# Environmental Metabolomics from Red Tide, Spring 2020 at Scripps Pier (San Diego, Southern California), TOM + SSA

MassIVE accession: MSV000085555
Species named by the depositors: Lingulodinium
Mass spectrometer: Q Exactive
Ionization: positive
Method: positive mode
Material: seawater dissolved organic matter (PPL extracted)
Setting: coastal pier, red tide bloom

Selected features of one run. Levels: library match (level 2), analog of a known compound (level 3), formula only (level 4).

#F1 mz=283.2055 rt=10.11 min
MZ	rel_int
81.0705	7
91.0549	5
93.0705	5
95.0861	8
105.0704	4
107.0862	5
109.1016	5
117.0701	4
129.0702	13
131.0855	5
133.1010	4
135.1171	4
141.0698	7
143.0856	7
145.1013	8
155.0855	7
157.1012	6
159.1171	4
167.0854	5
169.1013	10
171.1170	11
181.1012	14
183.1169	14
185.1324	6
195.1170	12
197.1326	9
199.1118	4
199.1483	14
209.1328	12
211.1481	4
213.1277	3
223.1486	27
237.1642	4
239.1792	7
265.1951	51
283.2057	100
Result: Main product ions: 265.1951 C20H25+, 223.1486 C17H19+, 181.1012 C14H13+. Composition C20H27O+; not identified further.

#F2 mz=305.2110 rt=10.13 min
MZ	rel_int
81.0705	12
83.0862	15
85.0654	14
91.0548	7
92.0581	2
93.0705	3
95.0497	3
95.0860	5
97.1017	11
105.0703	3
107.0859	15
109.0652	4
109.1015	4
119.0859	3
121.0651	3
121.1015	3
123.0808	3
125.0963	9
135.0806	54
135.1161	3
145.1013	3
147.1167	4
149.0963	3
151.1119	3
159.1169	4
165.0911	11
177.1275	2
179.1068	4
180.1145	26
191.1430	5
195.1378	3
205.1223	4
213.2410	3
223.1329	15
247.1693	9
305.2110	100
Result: Assigned ions: 223.1329 C13H19O3+, 135.0806 C9H11O+, 107.0859 C8H11+, 85.0654 C5H9O+, 83.0862 C6H11+, 81.0705 C6H9+. Composition C19H29O3+; not identified further.

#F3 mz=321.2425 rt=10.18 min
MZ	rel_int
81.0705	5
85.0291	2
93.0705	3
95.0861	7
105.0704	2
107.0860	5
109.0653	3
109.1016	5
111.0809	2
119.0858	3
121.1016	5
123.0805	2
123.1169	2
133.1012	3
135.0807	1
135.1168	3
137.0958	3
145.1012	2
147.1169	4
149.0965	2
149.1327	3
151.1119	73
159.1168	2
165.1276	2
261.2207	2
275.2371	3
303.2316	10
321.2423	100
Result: C20H33O3+; most likely C20H32O3 as [M+H]+. No structure assigned.
Candidates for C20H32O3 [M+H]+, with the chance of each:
0.35 11-(3,4-dimethyl-5-propylfuran-2-yl)undec-10-enoic acid, CCCc1oc(C=CCCCCCCCCC(=O)O)c(C)c1C
0.16 6-Oxocativic acid, CC1=CC(=O)C2C(C)(C)CCCC2(C)C1CCC(C)CC(=O)O
0.49 none of these

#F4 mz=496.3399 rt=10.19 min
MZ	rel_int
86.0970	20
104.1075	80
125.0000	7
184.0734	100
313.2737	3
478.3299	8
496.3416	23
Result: Fragments: 478.3299 C24H49NO6P+, 184.0734 C5H15NO4P+, 125.0000 C2H6O4P+, 104.1075 C5H14NO+, 86.0970 C5H12N+. [M+H]+ of LPC 16:0, C24H50NO7P (rule-based lipid annotation).

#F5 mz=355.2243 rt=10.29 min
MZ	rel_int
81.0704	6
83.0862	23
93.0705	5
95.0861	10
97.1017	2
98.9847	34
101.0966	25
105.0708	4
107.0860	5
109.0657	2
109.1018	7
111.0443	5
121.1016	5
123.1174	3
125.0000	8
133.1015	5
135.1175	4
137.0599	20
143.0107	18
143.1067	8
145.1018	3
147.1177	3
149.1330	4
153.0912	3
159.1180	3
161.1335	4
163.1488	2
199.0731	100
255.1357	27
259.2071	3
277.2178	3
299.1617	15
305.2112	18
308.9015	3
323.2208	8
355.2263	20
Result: C16H36O6P+; most likely C16H35O6P as [M+H]+. No structure assigned. Class: Organic phosphoric acids and derivatives.
Candidates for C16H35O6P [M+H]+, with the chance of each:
0.22 CCCCOCCOP(=O)(OCCCC)OCCOCCCC (in silico)
0.78 none of these

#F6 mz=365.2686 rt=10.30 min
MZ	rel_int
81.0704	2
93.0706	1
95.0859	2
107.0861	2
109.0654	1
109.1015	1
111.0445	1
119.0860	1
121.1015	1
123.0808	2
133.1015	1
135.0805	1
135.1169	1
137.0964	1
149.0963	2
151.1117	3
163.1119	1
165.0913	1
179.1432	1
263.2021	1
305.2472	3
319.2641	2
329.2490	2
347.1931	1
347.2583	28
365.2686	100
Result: Fragment formulas: 347.2583 C22H35O3+, 305.2472 C20H33O2+, 151.1117 C10H15O+, 95.0859 C7H11+. C22H37O4+; most likely C22H36O4 as [M+H]+. No structure assigned.

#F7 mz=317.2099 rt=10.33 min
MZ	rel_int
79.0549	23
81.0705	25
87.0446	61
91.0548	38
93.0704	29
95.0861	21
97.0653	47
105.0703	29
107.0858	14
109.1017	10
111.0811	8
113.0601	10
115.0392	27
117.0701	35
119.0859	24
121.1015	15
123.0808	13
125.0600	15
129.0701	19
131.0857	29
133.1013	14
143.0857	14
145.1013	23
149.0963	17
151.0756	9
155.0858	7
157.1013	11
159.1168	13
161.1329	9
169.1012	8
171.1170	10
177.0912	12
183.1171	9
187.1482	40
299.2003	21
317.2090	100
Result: Not annotated.

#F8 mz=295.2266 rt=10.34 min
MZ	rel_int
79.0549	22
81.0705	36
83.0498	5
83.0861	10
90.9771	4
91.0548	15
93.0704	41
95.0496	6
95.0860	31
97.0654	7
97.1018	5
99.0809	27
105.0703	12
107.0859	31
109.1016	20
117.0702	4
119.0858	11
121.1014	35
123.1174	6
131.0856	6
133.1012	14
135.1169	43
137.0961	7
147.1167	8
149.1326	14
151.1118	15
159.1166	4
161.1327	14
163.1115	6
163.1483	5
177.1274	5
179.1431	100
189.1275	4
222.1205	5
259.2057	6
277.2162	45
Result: FA 18:3;O, C18H30O3, [M+H]+ (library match). Class: fatty acid.

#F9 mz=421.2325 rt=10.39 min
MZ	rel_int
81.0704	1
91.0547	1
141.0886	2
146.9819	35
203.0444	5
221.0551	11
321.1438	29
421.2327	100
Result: C18H39NaO7P+; most likely C18H39O7P as [M+Na]+. No structure assigned. Class: Organic phosphoric acids and derivatives.
Candidates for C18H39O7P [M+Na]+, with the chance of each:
0.17 Tri(butoxyethyl)phosphate, CCCCOCCOP(=O)(OCCOCCCC)OCCOCCCC
0.83 none of these

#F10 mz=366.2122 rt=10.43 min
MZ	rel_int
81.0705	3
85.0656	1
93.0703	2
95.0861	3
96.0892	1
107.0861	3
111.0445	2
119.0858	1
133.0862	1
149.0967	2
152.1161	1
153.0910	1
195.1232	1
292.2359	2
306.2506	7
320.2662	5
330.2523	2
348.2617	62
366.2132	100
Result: Unassigned.

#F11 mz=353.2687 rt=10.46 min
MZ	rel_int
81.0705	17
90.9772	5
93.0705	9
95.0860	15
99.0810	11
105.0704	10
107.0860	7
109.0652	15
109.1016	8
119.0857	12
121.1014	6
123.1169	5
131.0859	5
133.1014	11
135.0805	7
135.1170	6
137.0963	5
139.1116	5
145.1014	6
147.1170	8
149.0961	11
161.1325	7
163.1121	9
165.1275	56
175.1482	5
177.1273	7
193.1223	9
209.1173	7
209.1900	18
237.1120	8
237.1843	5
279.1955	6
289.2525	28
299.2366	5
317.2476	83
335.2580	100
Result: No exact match. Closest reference: FA 18:2;O ([M+H]+ 297.2424), shifted by +56.0262 (+C3H4O). Likely C21H36O4, observed as [M+H]+. The link is tentative.

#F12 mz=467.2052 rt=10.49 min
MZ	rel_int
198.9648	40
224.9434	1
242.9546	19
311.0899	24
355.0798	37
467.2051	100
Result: Unknown.

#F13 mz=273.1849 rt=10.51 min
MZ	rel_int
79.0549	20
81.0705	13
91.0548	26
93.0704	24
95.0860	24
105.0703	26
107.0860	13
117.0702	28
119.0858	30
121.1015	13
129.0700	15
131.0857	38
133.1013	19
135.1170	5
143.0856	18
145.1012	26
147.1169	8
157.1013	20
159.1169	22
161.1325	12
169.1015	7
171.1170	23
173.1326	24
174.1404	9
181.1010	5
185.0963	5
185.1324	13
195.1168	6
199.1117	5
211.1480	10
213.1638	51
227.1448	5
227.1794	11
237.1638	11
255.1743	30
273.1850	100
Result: Assigned ions: 255.1743 C18H23O+, 213.1638 C16H21+, 131.0857 C10H11+. Composition C18H25O2+; not identified further.

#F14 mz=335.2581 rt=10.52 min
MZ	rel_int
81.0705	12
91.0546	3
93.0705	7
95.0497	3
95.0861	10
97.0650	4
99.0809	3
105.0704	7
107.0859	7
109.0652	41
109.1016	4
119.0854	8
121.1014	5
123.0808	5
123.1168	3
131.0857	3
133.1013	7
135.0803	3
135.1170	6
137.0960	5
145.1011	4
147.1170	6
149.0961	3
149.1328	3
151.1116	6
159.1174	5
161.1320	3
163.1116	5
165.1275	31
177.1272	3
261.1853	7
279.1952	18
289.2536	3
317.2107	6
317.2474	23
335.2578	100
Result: Composition C21H35O3+; not identified further. Co-elutes with F11, which gives this ion as a fragment: possibly formed in the source.

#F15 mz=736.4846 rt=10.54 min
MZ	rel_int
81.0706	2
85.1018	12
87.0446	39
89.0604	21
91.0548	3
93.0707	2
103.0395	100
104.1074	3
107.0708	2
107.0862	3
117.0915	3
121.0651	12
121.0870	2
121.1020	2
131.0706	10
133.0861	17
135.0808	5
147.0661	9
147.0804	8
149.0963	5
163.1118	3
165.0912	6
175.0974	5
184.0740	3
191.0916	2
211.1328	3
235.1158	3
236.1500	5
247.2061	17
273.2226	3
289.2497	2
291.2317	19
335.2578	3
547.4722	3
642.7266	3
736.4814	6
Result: C37H70NO13+; most likely C37H66O13 as [M+NH4]+. No structure assigned. Class: Phenol ethers.
Candidates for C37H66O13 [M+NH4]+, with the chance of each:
0.45 CCCCCCCCCc1ccc(OCCOCCOCCOCCOCCOCCOCCOCCOCCOCCOCC(=O)O)cc1
0.07 CCC(C)CCC(CC)c1ccc(OCCOCCOCCOCCOCCOCCOCCOCCOCCOCCOCC(=O)O)cc1
0.48 none of these

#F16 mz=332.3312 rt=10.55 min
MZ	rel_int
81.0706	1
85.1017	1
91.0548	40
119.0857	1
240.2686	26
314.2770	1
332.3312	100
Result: Composition C23H42N+; not identified further. Class: Benzene and substituted derivatives.

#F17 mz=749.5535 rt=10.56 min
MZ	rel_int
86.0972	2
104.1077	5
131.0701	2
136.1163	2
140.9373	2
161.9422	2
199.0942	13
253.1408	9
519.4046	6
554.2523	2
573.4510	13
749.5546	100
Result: No confident match or formula.

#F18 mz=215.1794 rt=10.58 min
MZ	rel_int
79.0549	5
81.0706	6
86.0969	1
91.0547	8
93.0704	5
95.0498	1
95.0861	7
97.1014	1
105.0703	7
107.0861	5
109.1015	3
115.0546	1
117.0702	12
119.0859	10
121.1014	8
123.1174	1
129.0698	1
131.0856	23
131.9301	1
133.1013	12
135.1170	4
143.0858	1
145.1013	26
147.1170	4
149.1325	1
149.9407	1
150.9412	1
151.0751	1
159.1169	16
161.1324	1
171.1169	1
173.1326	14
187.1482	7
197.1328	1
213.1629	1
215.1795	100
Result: Composition C16H23+; not identified further.
